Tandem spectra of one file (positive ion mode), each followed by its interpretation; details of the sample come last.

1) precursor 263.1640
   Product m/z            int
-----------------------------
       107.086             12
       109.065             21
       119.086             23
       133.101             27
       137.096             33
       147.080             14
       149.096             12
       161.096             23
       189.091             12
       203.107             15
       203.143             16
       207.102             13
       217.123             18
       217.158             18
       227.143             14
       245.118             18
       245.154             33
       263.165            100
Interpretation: Ion formula C16H23O3+; adduct and structure open. Retention 7.7 min.
Fragment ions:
107.086 C8H11+
109.065 C7H9O+
119.086 C9H11+
137.096 C9H13O+
147.080 C10H11O+
149.096 C10H13O+
161.096 C11H13O+
189.091 C12H13O2+ (C4H10O lost)
203.107 C13H15O2+ (C3H8O lost)
203.143 C14H19O+ (C2H4O2 lost)
207.102 C12H15O3+ (C4H8 lost)
217.123 C14H17O2+ (C2H6O lost)
217.158 C15H21O+ (CH2O2 lost)
245.154 C16H21O2+ (H2O lost)
263.165 precursor

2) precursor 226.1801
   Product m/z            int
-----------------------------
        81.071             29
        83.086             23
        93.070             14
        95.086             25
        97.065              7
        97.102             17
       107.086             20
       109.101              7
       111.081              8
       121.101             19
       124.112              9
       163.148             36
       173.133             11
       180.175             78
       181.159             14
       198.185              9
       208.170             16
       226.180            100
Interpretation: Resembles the [M+H-H2O]+ spectrum of Brassylic acid (O=C(O)CCCCCCCCCCCC(=O)O, m/z 227.1642); the precursor differs by +HN -O. (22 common, 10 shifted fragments) That gives C13H24NO2+. Probably O replaced by NH (such as acid to amide); the site is not known. The scaffold is a hypothesis. Retention 7.4 min.
Fragment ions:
81.071 C6H9+
83.086 C6H11+
93.070 C7H9+
95.086 C7H11+
97.065 C6H9O+
97.102 C7H13+
107.086 C8H11+
109.101 C8H13+
111.081 C7H11O+
121.101 C9H13+
124.112 C8H14N+
163.148 C12H19+ (CH5NO2 lost)
173.133 C13H17+ (2 H2O + NH3 lost)
180.175 C12H22N+ (CH2O2 lost)
181.159 C12H21O+ (CH3NO lost)
208.170 C13H22NO+ (H2O lost)
226.180 precursor

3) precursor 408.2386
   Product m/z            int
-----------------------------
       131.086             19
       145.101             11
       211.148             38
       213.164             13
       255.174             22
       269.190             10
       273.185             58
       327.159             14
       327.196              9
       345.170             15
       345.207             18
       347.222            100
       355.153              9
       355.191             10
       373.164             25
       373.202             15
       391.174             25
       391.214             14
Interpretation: Ion C22H34NO6+, likely [M+NH4]+ of C22H30O6; structure open. Retention 7.4 min.
Fragment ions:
131.086 C10H11+
211.148 C16H19+
213.164 C16H21+
255.174 C18H23O+
269.190 C19H25O+
273.185 C18H25O2+
327.196 C21H27O3+ (CH7NO3 lost)
345.207 C21H29O4+ (CH5NO2 lost)
347.222 C21H31O4+ (CH3NO2 lost)
355.191 C22H27O4+ (2 H2O + NH3 lost)
373.202 C22H29O5+ (H2O + NH3 lost)
391.214 C22H31O6+ (NH3 lost)

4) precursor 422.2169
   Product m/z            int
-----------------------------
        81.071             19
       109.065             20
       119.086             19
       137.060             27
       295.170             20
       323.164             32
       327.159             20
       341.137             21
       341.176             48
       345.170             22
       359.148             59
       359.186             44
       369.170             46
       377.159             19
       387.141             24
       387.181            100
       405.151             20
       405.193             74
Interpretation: Ion C22H32NO7+, likely [M+NH4]+ of C22H28O7; structure open. Retention 7.3 min.
Fragment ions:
81.071 C6H9+
109.065 C7H9O+
119.086 C9H11+
137.060 C8H9O2+
295.170 C20H23O2+
323.164 C21H23O3+ (CH9NO4 lost)
327.159 C20H23O4+ (C2H9NO3 lost)
341.176 C21H25O4+ (CH7NO3 lost)
345.170 C20H25O5+ (C2H7NO2 lost)
359.186 C21H27O5+ (CH5NO2 lost)
387.181 C22H27O6+ (H2O + NH3 lost)
405.193 C22H29O7+ (NH3 lost)

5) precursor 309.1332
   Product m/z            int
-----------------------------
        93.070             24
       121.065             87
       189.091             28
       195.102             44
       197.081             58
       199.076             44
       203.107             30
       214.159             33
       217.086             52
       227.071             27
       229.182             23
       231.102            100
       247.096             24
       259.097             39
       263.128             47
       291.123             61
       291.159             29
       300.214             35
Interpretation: Ion C16H21O6+, likely [M+H]+ of C16H20O6; structure open. Retention 7.3 min.
Fragment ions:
93.070 C7H9+
121.065 C8H9O+
189.091 C12H13O2+
195.102 C11H15O3+
197.081 C10H13O4+
199.076 C13H11O2+
203.107 C13H15O2+
217.086 C13H13O3+ (C3H8O3 lost)
227.071 C14H11O3+ (C2H10O3 lost)
231.102 C14H15O3+ (C2H6O3 lost)
259.097 C15H15O4+ (CH6O2 lost)
263.128 C15H19O4+ (CH2O2 lost)
291.123 C16H19O5+ (H2O lost)

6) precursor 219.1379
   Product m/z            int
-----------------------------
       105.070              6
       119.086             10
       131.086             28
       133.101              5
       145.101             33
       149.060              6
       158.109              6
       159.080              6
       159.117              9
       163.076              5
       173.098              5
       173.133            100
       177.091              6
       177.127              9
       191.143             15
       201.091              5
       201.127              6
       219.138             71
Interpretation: Ion formula C14H19O2+; adduct and structure open. Retention 7.8 min.
Fragment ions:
105.070 C8H9+
119.086 C9H11+
131.086 C10H11+ (C4H8O2 lost)
149.060 C9H9O2+ (C5H10 lost)
159.080 C11H11O+ (C3H8O lost)
159.117 C12H15+ (C2H4O2 lost)
163.076 C10H11O2+ (C4H8 lost)
173.133 C13H17+ (CH2O2 lost)
177.091 C11H13O2+ (C3H6 lost)
177.127 C12H17O+ (C2H2O lost)
191.143 C13H19O+ (CO lost)
201.127 C14H17O+ (H2O lost)
219.138 precursor

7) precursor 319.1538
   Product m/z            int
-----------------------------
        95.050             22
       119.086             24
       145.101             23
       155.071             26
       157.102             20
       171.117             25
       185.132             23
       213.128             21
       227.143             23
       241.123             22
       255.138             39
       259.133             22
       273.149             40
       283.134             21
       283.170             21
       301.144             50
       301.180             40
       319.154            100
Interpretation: Ion formula C18H23O5+; adduct and structure open. May be an in-source fragment. Retention 7.5 min.
Fragment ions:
95.050 C6H7O+
119.086 C9H11+
155.071 C8H11O3+
157.102 C12H13+
171.117 C13H15+
185.132 C14H17+
213.128 C15H17O+
227.143 C16H19O+ (C2H4O4 lost)
241.123 C16H17O2+ (C2H6O3 lost)
255.138 C17H19O2+ (CH2O2 + H2O lost)
273.149 C17H21O3+ (CH2O2 lost)
283.134 C18H19O3+ (2 H2O lost)
301.144 C18H21O4+ (H2O lost)
319.154 precursor

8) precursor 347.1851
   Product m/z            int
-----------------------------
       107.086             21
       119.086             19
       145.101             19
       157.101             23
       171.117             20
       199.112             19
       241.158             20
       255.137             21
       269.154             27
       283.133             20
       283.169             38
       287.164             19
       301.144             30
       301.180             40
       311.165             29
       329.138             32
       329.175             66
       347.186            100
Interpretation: Ion formula C20H27O5+; adduct and structure open. Retention 7.3 min.
Fragment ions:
107.086 C8H11+
119.086 C9H11+
157.101 C12H13+
171.117 C13H15+
199.112 C14H15O+
269.154 C18H21O2+ (C2H6O3 lost)
283.133 C18H19O3+ (C2H8O2 lost)
283.169 C19H23O2+ (CH2O2 + H2O lost)
287.164 C18H23O3+ (C2H4O2 lost)
301.144 C18H21O4+ (C2H6O lost)
301.180 C19H25O3+ (CH2O2 lost)
311.165 C20H23O3+ (2 H2O lost)
329.175 C20H25O4+ (H2O lost)
347.186 precursor

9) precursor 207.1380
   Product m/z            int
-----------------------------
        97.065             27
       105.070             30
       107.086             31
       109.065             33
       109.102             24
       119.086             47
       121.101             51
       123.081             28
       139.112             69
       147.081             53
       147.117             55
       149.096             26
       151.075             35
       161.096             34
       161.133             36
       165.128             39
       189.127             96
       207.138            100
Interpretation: Ion formula C13H19O2+; adduct and structure open. Retention 7.2 min.
Fragment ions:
97.065 C6H9O+
105.070 C8H9+
107.086 C8H11+
109.065 C7H9O+ (C6H10O lost)
109.102 C8H13+ (C5H6O2 lost)
119.086 C9H11+ (C4H8O2 lost)
121.101 C9H13+ (C4H6O2 lost)
123.081 C8H11O+ (C5H8O lost)
139.112 C9H15O+ (C4H4O lost)
147.081 C10H11O+ (C3H8O lost)
147.117 C11H15+ (C2H4O2 lost)
149.096 C10H13O+ (C3H6O lost)
151.075 C9H11O2+ (C4H8 lost)
161.096 C11H13O+ (C2H6O lost)
161.133 C12H17+ (CH2O2 lost)
165.128 C11H17O+ (C2H2O lost)
189.127 C13H17O+ (H2O lost)
207.138 precursor

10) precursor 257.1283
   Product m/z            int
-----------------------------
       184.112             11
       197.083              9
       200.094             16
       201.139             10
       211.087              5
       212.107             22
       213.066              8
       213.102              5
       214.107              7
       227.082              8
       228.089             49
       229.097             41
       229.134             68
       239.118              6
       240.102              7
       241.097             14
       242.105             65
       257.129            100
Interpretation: Ion formula C15H17N2O2+; adduct and structure open. Retention 7.3 min.
Fragment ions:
184.112 C13H14N+ (C2H3NO2 lost)
200.094 C12H12N2O+•
201.139 C13H17N2+ (C2O2 lost)
211.087 C13H11N2O+ (C2H6O lost)
212.107 C14H14NO+ (CH3NO lost)
213.066 C12H9N2O2+ (C3H8 lost)
213.102 C13H13N2O+ (C2H4O lost)
227.082 C13H11N2O2+ (C2H6 lost)
229.097 C13H13N2O2+ (C2H4 lost)
229.134 C14H17N2O+ (CO lost)
240.102 C15H14NO2+ (NH3 lost)
241.097 C14H13N2O2+ (CH4 lost)
242.105 C14H14N2O2+•
257.129 precursor

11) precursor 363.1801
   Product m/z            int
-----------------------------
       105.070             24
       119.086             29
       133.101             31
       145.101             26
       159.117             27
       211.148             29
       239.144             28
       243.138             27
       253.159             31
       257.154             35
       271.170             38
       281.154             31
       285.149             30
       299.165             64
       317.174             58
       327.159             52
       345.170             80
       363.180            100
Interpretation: Ion C20H27O6+, likely [M+H]+ of C20H26O6; structure open. Retention 7.5 min.
Fragment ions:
105.070 C8H9+
119.086 C9H11+
159.117 C12H15+
211.148 C16H19+
239.144 C17H19O+
243.138 C16H19O2+
253.159 C18H21O+
257.154 C17H21O2+
271.170 C18H23O2+ (C2H4O4 lost)
281.154 C19H21O2+ (CH6O4 lost)
285.149 C18H21O3+ (C2H6O3 lost)
299.165 C19H23O3+ (CH2O2 + H2O lost)
345.170 C20H25O5+ (H2O lost)
363.180 precursor

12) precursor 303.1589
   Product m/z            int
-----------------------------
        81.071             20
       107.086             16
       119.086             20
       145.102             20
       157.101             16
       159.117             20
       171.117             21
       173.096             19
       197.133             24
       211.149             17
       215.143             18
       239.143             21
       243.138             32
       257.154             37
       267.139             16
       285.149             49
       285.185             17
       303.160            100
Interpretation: Ion formula C18H23O4+; adduct and structure open. Retention 7.8 min.
Fragment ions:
81.071 C6H9+
107.086 C8H11+
119.086 C9H11+
157.101 C12H13+
159.117 C12H15+
171.117 C13H15+
173.096 C12H13O+
197.133 C15H17+
211.149 C16H19+ (C2H4O4 lost)
215.143 C15H19O+ (C3H4O3 lost)
239.143 C17H19O+ (CH2O2 + H2O lost)
257.154 C17H21O2+ (CH2O2 lost)
267.139 C18H19O2+ (2 H2O lost)
285.149 C18H21O3+ (H2O lost)
303.160 precursor

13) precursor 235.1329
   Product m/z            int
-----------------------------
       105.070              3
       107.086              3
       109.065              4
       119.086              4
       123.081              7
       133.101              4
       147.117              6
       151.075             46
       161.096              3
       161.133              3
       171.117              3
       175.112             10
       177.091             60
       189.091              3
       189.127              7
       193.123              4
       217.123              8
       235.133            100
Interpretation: Ion formula C14H19O3+; adduct and structure open. Retention 7.2 min.
Fragment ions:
105.070 C8H9+
107.086 C8H11+
109.065 C7H9O+
119.086 C9H11+
123.081 C8H11O+
147.117 C11H15+ (C3H4O3 lost)
151.075 C9H11O2+ (C5H8O lost)
161.096 C11H13O+ (C3H6O2 lost)
161.133 C12H17+ (C2H2O3 lost)
171.117 C13H15+ (CH2O2 + H2O lost)
175.112 C12H15O+ (C2H4O2 lost)
177.091 C11H13O2+ (C3H6O lost)
189.091 C12H13O2+ (C2H6O lost)
189.127 C13H17O+ (CH2O2 lost)
193.123 C12H17O2+ (C2H2O lost)
217.123 C14H17O2+ (H2O lost)
235.133 precursor

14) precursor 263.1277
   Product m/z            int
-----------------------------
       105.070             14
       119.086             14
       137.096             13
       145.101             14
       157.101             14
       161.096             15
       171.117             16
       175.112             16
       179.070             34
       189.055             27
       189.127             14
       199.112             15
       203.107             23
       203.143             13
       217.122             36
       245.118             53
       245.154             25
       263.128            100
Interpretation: Ion formula C15H19O4+; adduct and structure open. Retention 7.3 min.
Fragment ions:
105.070 C8H9+
119.086 C9H11+
137.096 C9H13O+
157.101 C12H13+
161.096 C11H13O+
171.117 C13H15+ (C2H4O4 lost)
175.112 C12H15O+ (C3H4O3 lost)
179.070 C10H11O3+ (C5H8O lost)
189.055 C11H9O3+ (C4H10O lost)
189.127 C13H17O+ (C2H2O3 lost)
199.112 C14H15O+ (CH2O2 + H2O lost)
203.107 C13H15O2+ (C2H4O2 lost)
217.122 C14H17O2+ (CH2O2 lost)
245.118 C15H17O3+ (H2O lost)
263.128 precursor

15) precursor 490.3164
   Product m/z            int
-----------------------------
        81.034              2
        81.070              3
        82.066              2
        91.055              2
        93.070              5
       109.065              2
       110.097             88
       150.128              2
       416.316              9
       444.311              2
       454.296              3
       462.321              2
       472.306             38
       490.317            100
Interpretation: Ion formula C28H44NO6+; adduct and structure open. Retention 7.1 min.
Fragment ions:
93.070 C7H9+
110.097 C7H12N+
472.306 C28H42NO5+ (H2O lost)
490.317 precursor

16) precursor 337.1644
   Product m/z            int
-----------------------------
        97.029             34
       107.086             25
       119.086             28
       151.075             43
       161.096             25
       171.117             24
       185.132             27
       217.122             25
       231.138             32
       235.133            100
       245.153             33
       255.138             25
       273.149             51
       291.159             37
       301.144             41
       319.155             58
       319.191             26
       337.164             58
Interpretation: Ion formula C18H25O6+; adduct and structure open. Retention 7.1 min.
Fragment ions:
97.029 C5H5O2+
107.086 C8H11+
119.086 C9H11+
151.075 C9H11O2+
161.096 C11H13O+
171.117 C13H15+
185.132 C14H17+
217.122 C14H17O2+
231.138 C15H19O2+
235.133 C14H19O3+
245.153 C16H21O2+ (C2H4O4 lost)
255.138 C17H19O2+ (CH6O4 lost)
273.149 C17H21O3+ (CH2O2 + H2O lost)
291.159 C17H23O4+ (CH2O2 lost)
301.144 C18H21O4+ (2 H2O lost)
319.155 C18H23O5+ (H2O lost)
337.164 precursor

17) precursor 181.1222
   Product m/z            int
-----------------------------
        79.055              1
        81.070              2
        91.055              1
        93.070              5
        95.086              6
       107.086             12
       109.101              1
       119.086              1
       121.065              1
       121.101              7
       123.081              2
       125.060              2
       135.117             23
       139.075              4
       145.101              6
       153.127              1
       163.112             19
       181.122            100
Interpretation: Neutral formula C11H16O2 ([M+H]+); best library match Dihydroactinidiolide, SMILES CC1(C)CCCC2(C)OC(=O)C=C12. Belongs to Benzofurans. Retention 7.8 min.
Fragment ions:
79.055 C6H7+
81.070 C6H9+
91.055 C7H7+ (C4H10O2 lost)
93.070 C7H9+ (C4H8O2 lost)
95.086 C7H11+ (C4H6O2 lost)
107.086 C8H11+ (C3H6O2 lost)
109.101 C8H13+ (C3H4O2 lost)
119.086 C9H11+ (C2H6O2 lost)
121.065 C8H9O+ (C3H8O lost)
121.101 C9H13+ (C2H4O2 lost)
123.081 C8H11O+ (C3H6O lost)
125.060 C7H9O2+ (C4H8 lost)
135.117 C10H15+ (CH2O2 lost)
139.075 C8H11O2+ (C3H6 lost)
153.127 C10H17O+ (CO lost)
163.112 C11H15O+ (H2O lost)
181.122 precursor

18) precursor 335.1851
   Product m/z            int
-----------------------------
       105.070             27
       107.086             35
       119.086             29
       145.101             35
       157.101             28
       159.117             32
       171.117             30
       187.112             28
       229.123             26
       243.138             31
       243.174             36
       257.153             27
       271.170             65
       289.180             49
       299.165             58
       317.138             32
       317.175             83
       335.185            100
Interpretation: Ion formula C19H27O5+; adduct and structure open. Retention 7.7 min.
Fragment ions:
105.070 C8H9+
107.086 C8H11+
119.086 C9H11+
157.101 C12H13+
159.117 C12H15+
171.117 C13H15+
187.112 C13H15O+
229.123 C15H17O2+
243.138 C16H19O2+ (C3H8O3 lost)
243.174 C17H23O+ (C2H4O4 lost)
271.170 C18H23O2+ (CH2O2 + H2O lost)
289.180 C18H25O3+ (CH2O2 lost)
299.165 C19H23O3+ (2 H2O lost)
317.175 C19H25O4+ (H2O lost)
335.185 precursor

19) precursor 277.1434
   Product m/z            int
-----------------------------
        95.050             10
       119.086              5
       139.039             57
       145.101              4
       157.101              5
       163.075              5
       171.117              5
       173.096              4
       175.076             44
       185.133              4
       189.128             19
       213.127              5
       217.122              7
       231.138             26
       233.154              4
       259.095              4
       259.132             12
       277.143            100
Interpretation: Ion formula C16H21O4+; adduct and structure open. Retention 7.4 min.
Fragment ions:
95.050 C6H7O+
119.086 C9H11+
139.039 C7H7O3+
157.101 C12H13+
163.075 C10H11O2+
171.117 C13H15+
173.096 C12H13O+
175.076 C11H11O2+
185.133 C14H17+ (C2H4O4 lost)
189.128 C13H17O+ (C3H4O3 lost)
213.127 C15H17O+ (CH2O2 + H2O lost)
217.122 C14H17O2+ (C2H4O2 lost)
231.138 C15H19O2+ (CH2O2 lost)
233.154 C15H21O2+ (CO2 lost)
277.143 precursor

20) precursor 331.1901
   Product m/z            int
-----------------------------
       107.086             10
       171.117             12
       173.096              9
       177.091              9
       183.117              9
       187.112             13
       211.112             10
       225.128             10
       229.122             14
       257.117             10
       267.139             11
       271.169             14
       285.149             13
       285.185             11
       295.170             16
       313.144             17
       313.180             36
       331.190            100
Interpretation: Ion formula C20H27O4+; adduct and structure open. Retention 7.7 min.
Fragment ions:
107.086 C8H11+
171.117 C13H15+
173.096 C12H13O+
177.091 C11H13O2+
183.117 C14H15+
187.112 C13H15O+
211.112 C15H15O+
225.128 C16H17O+
229.122 C15H17O2+
267.139 C18H19O2+ (C2H8O2 lost)
271.169 C18H23O2+ (C2H4O2 lost)
285.149 C18H21O3+ (C2H6O lost)
295.170 C20H23O2+ (2 H2O lost)
313.180 C20H25O3+ (H2O lost)
331.190 precursor

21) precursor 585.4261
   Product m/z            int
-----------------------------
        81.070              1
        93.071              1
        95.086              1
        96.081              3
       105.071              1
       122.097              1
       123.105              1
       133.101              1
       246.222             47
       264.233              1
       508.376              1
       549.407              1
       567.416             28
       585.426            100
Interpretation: Ion formula C35H57N2O5+; adduct and structure open. Retention 7.6 min.
Fragment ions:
96.081 C6H10N+
246.222 C17H28N+
567.416 C35H55N2O4+ (H2O lost)
585.426 precursor

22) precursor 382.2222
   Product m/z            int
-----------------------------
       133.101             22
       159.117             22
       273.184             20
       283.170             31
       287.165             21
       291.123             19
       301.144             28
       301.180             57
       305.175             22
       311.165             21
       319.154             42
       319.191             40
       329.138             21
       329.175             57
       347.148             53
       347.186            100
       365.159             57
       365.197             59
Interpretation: Ion C20H32NO6+, likely [M+NH4]+ of C20H28O6; structure open. Retention 7.5 min.
Fragment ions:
159.117 C12H15+
283.170 C19H23O2+ (CH9NO4 lost)
287.165 C18H23O3+ (C2H9NO3 lost)
301.144 C18H21O4+ (C2H11NO2 lost)
301.180 C19H25O3+ (CH7NO3 lost)
305.175 C18H25O4+ (C2H7NO2 lost)
311.165 C20H23O3+ (H9NO3 lost)
319.191 C19H27O4+ (CH5NO2 lost)
329.175 C20H25O4+ (2 H2O + NH3 lost)
347.186 C20H27O5+ (H2O + NH3 lost)
365.197 C20H29O6+ (NH3 lost)

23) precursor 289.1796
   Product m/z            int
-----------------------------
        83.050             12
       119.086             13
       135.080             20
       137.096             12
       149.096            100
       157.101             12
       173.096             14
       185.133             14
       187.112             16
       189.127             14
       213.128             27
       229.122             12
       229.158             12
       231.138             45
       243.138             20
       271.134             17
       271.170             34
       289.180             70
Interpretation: Ion formula C18H25O3+; adduct and structure open. Retention 7.5 min.
Fragment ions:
83.050 C5H7O+
119.086 C9H11+
135.080 C9H11O+
137.096 C9H13O+
149.096 C10H13O+
157.101 C12H13+
173.096 C12H13O+
185.133 C14H17+
187.112 C13H15O+
189.127 C13H17O+
213.128 C15H17O+ (C3H8O2 lost)
229.122 C15H17O2+ (C3H8O lost)
231.138 C15H19O2+ (C3H6O lost)
243.138 C16H19O2+ (C2H6O lost)
271.170 C18H23O2+ (H2O lost)
289.180 precursor

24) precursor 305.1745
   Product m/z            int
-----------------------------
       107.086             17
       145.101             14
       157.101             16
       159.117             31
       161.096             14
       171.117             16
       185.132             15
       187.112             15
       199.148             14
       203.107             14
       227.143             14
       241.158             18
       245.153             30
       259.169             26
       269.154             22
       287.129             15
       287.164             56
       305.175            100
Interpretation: Ion formula C18H25O4+; adduct and structure open. Retention 7.7 min.
Fragment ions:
107.086 C8H11+
157.101 C12H13+
159.117 C12H15+
161.096 C11H13O+
171.117 C13H15+
185.132 C14H17+
187.112 C13H15O+
199.148 C15H19+
203.107 C13H15O2+
245.153 C16H21O2+ (C2H4O2 lost)
269.154 C18H21O2+ (2 H2O lost)
287.164 C18H23O3+ (H2O lost)
305.175 precursor

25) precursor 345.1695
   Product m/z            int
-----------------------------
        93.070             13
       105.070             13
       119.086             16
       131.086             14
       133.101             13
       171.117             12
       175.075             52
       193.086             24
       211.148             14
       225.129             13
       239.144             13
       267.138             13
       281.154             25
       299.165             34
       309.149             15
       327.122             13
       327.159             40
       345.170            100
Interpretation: Ion formula C20H25O5+; adduct and structure open. Retention 7.3 min.
Fragment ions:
93.070 C7H9+
105.070 C8H9+
119.086 C9H11+
131.086 C10H11+
171.117 C13H15+
175.075 C11H11O2+
193.086 C11H13O3+
211.148 C16H19+
225.129 C16H17O+
239.144 C17H19O+
267.138 C18H19O2+ (C2H6O3 lost)
281.154 C19H21O2+ (CH2O2 + H2O lost)
299.165 C19H23O3+ (CH2O2 lost)
309.149 C20H21O3+ (2 H2O lost)
327.159 C20H23O4+ (H2O lost)
345.170 precursor

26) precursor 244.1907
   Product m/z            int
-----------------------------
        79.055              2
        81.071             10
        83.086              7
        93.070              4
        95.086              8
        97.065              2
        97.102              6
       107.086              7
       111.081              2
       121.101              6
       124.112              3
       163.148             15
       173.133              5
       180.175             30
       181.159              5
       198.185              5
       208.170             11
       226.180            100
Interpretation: Ion C13H26NO3+, likely [M+H]+ of C13H25NO3; structure open. Class: Fatty Acyls. Retention 7.4 min.
Ranked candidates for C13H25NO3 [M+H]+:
13-amino-13-oxotridecanoic acid, NC(=O)CCCCCCCCCCCC(=O)O (in silico) (21%)
something else (79%)
Fragment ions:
81.071 C6H9+
83.086 C6H11+
95.086 C7H11+
97.102 C7H13+
107.086 C8H11+
121.101 C9H13+
163.148 C12H19+ (CH7NO3 lost)
173.133 C13H17+ (H9NO3 lost)
180.175 C12H22N+ (CH2O2 + H2O lost)
181.159 C12H21O+ (CH5NO2 lost)
198.185 C12H24NO+ (CH2O2 lost)
208.170 C13H22NO+ (2 H2O lost)
226.180 C13H24NO2+ (H2O lost)

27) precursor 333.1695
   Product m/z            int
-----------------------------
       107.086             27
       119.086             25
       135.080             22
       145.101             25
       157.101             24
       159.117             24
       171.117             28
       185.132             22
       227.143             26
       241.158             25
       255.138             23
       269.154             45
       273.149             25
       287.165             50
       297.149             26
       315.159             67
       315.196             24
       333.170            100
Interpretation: Ion formula C19H25O5+; adduct and structure open. Retention 7.5 min.
Fragment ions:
107.086 C8H11+
119.086 C9H11+
135.080 C9H11O+
157.101 C12H13+
159.117 C12H15+
171.117 C13H15+
185.132 C14H17+
227.143 C16H19O+
269.154 C18H21O2+ (CH2O2 + H2O lost)
273.149 C17H21O3+ (C2H4O2 lost)
287.165 C18H23O3+ (CH2O2 lost)
297.149 C19H21O3+ (2 H2O lost)
315.159 C19H23O4+ (H2O lost)
333.170 precursor

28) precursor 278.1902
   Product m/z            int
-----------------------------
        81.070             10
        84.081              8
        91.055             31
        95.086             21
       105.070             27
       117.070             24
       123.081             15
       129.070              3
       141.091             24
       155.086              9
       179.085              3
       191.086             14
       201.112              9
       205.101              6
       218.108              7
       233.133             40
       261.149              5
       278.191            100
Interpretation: Ion formula C20H24N+; adduct and structure open. Class: Dibenzocycloheptenes. Retention 7.6 min.
Fragment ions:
81.070 C6H9+
84.081 C5H10N+
91.055 C7H7+
95.086 C7H11+
105.070 C8H9+
117.070 C9H9+
129.070 C10H9+
155.086 C12H11+
179.085 C14H11+ (C6H13N lost)
191.086 C15H11+ (C5H13N lost)
205.101 C16H13+ (C4H11N lost)
233.133 C18H17+ (C2H7N lost)
278.191 precursor

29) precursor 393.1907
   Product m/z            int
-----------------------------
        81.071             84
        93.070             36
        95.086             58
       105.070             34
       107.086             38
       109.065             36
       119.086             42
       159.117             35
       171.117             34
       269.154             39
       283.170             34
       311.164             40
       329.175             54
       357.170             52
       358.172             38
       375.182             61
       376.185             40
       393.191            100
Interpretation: Ion formula C21H29O7+; adduct and structure open. Retention 7.2 min.
Fragment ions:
81.071 C6H9+
93.070 C7H9+
95.086 C7H11+
105.070 C8H9+
107.086 C8H11+
109.065 C7H9O+
119.086 C9H11+
159.117 C12H15+
171.117 C13H15+
269.154 C18H21O2+
283.170 C19H23O2+
311.164 C20H23O3+ (CH6O4 lost)
329.175 C20H25O4+ (CH2O2 + H2O lost)
357.170 C21H25O5+ (2 H2O lost)
375.182 C21H27O6+ (H2O lost)
393.191 precursor

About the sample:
Source given for the study: environmental samples
MS platform: Q Exactive
Preparation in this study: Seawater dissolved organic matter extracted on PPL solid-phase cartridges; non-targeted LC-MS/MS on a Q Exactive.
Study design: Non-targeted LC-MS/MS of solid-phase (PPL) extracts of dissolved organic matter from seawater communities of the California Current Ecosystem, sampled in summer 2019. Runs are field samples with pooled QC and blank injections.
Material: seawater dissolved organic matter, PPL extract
Extract: PPL solid-phase extraction
Setting: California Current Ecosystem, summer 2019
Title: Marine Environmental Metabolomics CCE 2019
